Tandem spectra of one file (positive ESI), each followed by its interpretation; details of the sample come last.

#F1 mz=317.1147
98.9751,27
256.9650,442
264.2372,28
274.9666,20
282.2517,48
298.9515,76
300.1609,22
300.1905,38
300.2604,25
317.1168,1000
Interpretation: No confident match or formula. Eluted at 105 s.

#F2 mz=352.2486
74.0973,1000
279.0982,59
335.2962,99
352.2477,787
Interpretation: Ion formula C20H34NO4+; adduct and structure open. Eluted at 450 s.
Annotated peaks: 74.0973 C4H12N+; 352.2477 C20H34NO4+ precursor

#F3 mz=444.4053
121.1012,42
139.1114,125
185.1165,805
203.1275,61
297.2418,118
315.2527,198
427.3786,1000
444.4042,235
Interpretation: C26H54NO4+; most likely C26H50O4 as [M+NH4]+. No structure assigned. Likely class: Fatty Acyls. Eluted at 339 s.
Annotated peaks: 121.1012 C9H13+; 139.1114 C9H15O+; 185.1165 C10H17O3+; 203.1275 C10H19O4+; 315.2527 C18H35O4+ (C8H19N lost); 427.3786 C26H51O4+ (NH3 lost); 444.4042 C26H54NO4+ precursor
Structure candidates for C26H50O4 [M+NH4]+, most likely first: Dioctyl sebacate, CCCCCCCCOC(=O)CCCCCCCCC(=O)OCCCCCCCC (0.30); bis (2ethylhexyl) sebacate, CCCCC(CC)COC(=O)CCCCCCCCC(=O)OCC(CC)CCCC (0.09); bis(6-methylheptyl) decanedioate, CC(C)CCCCCOC(=O)CCCCCCCCC(=O)OCCCCCC(C)C (0.07); something else (0.54)

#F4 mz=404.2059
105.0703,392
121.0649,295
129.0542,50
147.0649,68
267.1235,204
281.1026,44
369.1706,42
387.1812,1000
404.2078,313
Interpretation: C22H30NO6+; most likely C22H26O6 as [M+NH4]+. No structure assigned. Eluted at 38 s.
Annotated peaks: 105.0703 C8H9+; 121.0649 C8H9O+; 129.0542 C6H9O3+; 147.0649 C6H11O4+; 267.1235 C14H19O5+ (C8H11NO lost); 281.1026 C14H17O6+ (C8H13N lost); 369.1706 C22H25O5+ (H2O + NH3 lost); 387.1812 C22H27O6+ (NH3 lost); 404.2078 C22H30NO6+ precursor
Structure candidates for C22H26O6 [M+NH4]+, most likely first: Cc1ccc(C2OC3COC(c4ccc(C)cc4)OC3C(C(O)CO)O2)cc1 (0.47); Cc1cccc(C2OC3COC(c4cccc(C)c4)OC3C(C(O)CO)O2)c1 (0.06); Cc1ccccc1C1OC2COC(c3ccccc3C)OC2C(C(O)CO)O1 (0.05); Cc1ccc(C2OCC(C3OC(c4ccc(C)cc4)OC3C(O)CO)O2)cc1 (0.04); something else (0.38)

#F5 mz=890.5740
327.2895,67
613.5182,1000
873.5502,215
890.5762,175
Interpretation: C46H85NO13P+; most likely C46H81O13P as [M+NH4]+. No structure assigned. Eluted at 332 s.
Annotated peaks: 327.2895 C20H39O3+; 613.5182 C40H69O4+; 873.5502 C46H82O13P+ (NH3 lost); 890.5762 C46H85NO13P+ precursor

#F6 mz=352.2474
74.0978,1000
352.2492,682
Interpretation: Ion formula C20H34NO4+; adduct and structure open. Eluted at 417 s.
Annotated peaks: 74.0978 C4H12N+; 352.2492 C20H34NO4+ precursor

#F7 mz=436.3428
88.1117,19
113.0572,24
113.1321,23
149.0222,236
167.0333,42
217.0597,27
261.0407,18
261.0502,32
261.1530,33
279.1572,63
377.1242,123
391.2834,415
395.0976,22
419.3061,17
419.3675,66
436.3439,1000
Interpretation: C26H46NO4+; most likely C26H42O4 as [M+NH4]+. No structure assigned. Eluted at 205 s.
Annotated peaks: 113.1321 C8H17+; 149.0222 C8H5O3+; 167.0333 C8H7O4+; 279.1572 C16H23O4+ (C10H23N lost); 391.2834 C24H39O4+ (C2H7N lost); 436.3439 C26H46NO4+ precursor

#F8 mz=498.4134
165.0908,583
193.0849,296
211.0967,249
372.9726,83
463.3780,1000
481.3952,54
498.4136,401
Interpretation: C29H56NO5+; most likely C29H52O5 as [M+NH4]+. No structure assigned. Eluted at 323 s.
Annotated peaks: 165.0908 C10H13O2+; 193.0849 C11H13O3+; 211.0967 C11H15O4+; 463.3780 C29H51O4+ (H2O + NH3 lost); 498.4136 C29H56NO5+ precursor

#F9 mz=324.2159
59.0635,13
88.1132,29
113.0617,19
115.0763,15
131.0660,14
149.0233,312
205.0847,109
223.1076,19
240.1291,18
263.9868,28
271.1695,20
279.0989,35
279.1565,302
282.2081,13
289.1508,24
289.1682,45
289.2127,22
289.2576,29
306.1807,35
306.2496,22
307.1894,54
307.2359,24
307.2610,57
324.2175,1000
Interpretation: Ion formula C18H30NO4+; adduct and structure open. Eluted at 99 s.
Annotated peaks: 88.1132 C5H14N+; 115.0763 C6H11O2+; 149.0233 C8H5O3+ (C10H25NO lost); 271.1695 C18H23O2+ (2 H2O + NH3 lost); 279.1565 C16H23O4+ (C2H7N lost); 282.2081 C16H28NO3+ (C2H2O lost); 307.1894 C18H27O4+ (NH3 lost); 324.2175 C18H30NO4+ precursor

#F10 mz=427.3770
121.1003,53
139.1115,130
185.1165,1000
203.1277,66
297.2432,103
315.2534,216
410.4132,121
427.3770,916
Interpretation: Ion formula C26H51O4+; adduct and structure open. Likely class: Fatty Acyls. Eluted at 338 s.
Annotated peaks: 121.1003 C9H13+; 139.1115 C9H15O+; 185.1165 C10H17O3+; 203.1277 C10H19O4+; 297.2432 C18H33O3+ (C8H18O lost); 315.2534 C18H35O4+ (C8H16 lost); 427.3770 C26H51O4+ precursor

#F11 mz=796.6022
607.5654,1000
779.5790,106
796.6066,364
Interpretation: [M+NH4]+ of PG 36:0, C42H83O10P (rule-based lipid annotation). Eluted at 416 s.
Annotated peaks: 607.5654 C39H75O4+ (C3H12NO6P lost); 779.5790 C42H84O10P+ (NH3 lost); 796.6066 C42H87NO10P+ precursor

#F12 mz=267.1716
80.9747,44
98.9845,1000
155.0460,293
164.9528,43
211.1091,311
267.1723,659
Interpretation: Tributyl phosphate, CCCCOP(=O)(OCCCC)OCCCC; C12H27O4P, [M+H]+. No standard was run. Eluted at 68 s.
Annotated peaks: 80.9747 H2O3P+ (C12H26O lost); 98.9845 H4O4P+ (C12H24 lost); 155.0460 C4H12O4P+ (C8H16 lost); 211.1091 C8H20O4P+ (*OP(=O)(OCCCC)OCCCC); 267.1723 C12H28O4P+ precursor
Structure candidates for C12H27O4P [M+H]+, most likely first: Tributyl phosphate, CCCCOP(=O)(OCCCC)OCCCC (0.92); something else (0.08)

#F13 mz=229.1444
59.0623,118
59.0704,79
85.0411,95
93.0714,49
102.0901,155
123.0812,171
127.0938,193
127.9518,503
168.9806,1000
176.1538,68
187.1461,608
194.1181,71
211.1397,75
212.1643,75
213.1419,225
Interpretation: No annotation. Eluted at 215 s.

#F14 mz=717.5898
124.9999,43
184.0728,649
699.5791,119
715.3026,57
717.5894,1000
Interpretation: Lipid: SM 35:1;O2 (C40H81N2O6P, [M+H]+). Eluted at 373 s.
Annotated peaks: 124.9999 C2H6O4P+; 184.0728 C5H15NO4P+; 699.5791 C40H80N2O5P+ (H2O lost); 717.5894 C40H82N2O6P+ precursor

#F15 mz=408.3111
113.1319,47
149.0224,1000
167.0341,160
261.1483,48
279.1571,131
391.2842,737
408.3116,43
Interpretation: C24H42NO4+; most likely C24H38O4 as [M+NH4]+. No structure assigned. Eluted at 397 s.
Annotated peaks: 113.1319 C8H17+; 149.0224 C8H5O3+; 167.0341 C8H7O4+; 279.1571 C16H23O4+ (C8H19N lost); 391.2842 C24H39O4+ (NH3 lost); 408.3116 C24H42NO4+ precursor
Structure candidates for C24H38O4 [M+NH4]+, most likely first: Bis(2-ethylhexyl) terephthalate, CCCCC(CC)COC(=O)c1ccc(C(=O)OCC(CC)CCCC)cc1 (0.30); bis(2-ethylhexyl) benzene-1,3-dicarboxylate, CCCCC(CC)COC(=O)c1cccc(C(=O)OCC(CC)CCCC)c1 (0.05); something else (0.65)

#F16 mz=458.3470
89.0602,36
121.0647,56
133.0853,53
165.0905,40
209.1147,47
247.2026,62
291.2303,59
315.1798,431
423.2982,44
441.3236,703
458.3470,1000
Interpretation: C25H48NO6+; most likely C25H44O6 as [M+NH4]+. No structure assigned. Eluted at 91 s.
Annotated peaks: 121.0647 C8H9O+; 165.0905 C10H13O2+; 315.1798 C16H27O6+ (C9H21N lost); 441.3236 C25H45O6+ (NH3 lost); 458.3470 C25H48NO6+ precursor
Structure candidates for C25H44O6 [M+NH4]+, most likely first: CCCCCCC(C)(C)c1ccc(OCCOCCOCCOCCOCCO)cc1 (0.50); CCCCCCCCCc1ccc(OCCOCCOCCOCCOCCO)cc1 (0.06); CCC(C)CCC(CC)c1ccc(OCCOCCOCCOCCOCCO)cc1 (0.04); CCCCCC(C)(CC)c1ccc(OCCOCCOCCOCCOCCO)cc1 (0.04); something else (0.36)

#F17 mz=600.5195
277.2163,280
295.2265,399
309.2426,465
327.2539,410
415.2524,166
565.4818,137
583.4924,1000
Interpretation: C35H70NO6+; most likely C35H66O6 as [M+NH4]+. No structure assigned. Eluted at 372 s.
Annotated peaks: 277.2163 C18H29O2+; 295.2265 C18H31O3+; 309.2426 C19H33O3+; 327.2539 C19H35O4+; 565.4818 C35H65O5+ (H2O + NH3 lost); 583.4924 C35H67O6+ (NH3 lost)

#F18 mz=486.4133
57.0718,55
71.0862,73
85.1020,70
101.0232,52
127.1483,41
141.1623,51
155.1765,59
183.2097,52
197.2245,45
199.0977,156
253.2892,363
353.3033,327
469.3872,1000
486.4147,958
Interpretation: C28H56NO5+; most likely C28H52O5 as [M+NH4]+. No structure assigned. Eluted at 344 s.
Annotated peaks: 71.0862 C5H11+; 85.1020 C6H13+; 101.0232 C4H5O3+; 127.1483 C9H19+; 141.1623 C10H21+; 183.2097 C13H27+; 197.2245 C14H29+; 199.0977 C10H15O4+; 253.2892 C18H37+; 353.3033 C22H41O3+ (C6H15NO2 lost); 469.3872 C28H53O5+ (NH3 lost); 486.4147 C28H56NO5+ precursor

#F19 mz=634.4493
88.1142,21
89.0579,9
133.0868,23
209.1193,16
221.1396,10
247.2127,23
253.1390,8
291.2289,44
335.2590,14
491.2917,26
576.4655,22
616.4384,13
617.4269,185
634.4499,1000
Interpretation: Nonoxynol-9, CCCCCCCCCc1ccc(OCCOCCOCCOCCOCCOCCOCCOCCOCCO)cc1 or a close isomer (C33H60O10, [M+NH4]+). Eluted at 346 s.
Annotated peaks: 133.0868 C6H13O3+; 221.1396 C10H21O5+; 291.2289 C19H31O2+; 335.2590 C21H35O3+; 616.4384 C33H62NO9+ (H2O lost); 617.4269 C33H61O10+ (NH3 lost); 634.4499 C33H64NO10+ precursor
Structure candidates for C33H60O10 [M+NH4]+, most likely first: Nonoxynol-9, CCCCCCCCCc1ccc(OCCOCCOCCOCCOCCOCCOCCOCCOCCO)cc1 (0.32); CCC(C)CCC(CC)c1ccc(OCCOCCOCCOCCOCCOCCOCCOCCOCCO)cc1 (0.07); CCC(C)CC(C)(CC)c1ccc(OCCOCCOCCOCCOCCOCCOCCOCCOCCO)cc1 (0.06); CCCCCCC(C)(C)c1ccc(OCCOCCOCCOCCOCCOCCOCCOCCOCCO)cc1 (0.04); something else (0.51)

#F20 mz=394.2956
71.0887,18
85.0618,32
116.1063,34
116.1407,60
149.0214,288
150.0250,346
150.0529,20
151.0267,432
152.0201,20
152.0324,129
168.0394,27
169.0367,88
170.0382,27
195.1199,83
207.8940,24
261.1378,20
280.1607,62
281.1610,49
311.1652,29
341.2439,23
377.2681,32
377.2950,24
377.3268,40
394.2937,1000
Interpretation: No confident match or formula. Eluted at 205 s.

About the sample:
Sample: material: lipid standards; run type: standard; method: positive mode
Study: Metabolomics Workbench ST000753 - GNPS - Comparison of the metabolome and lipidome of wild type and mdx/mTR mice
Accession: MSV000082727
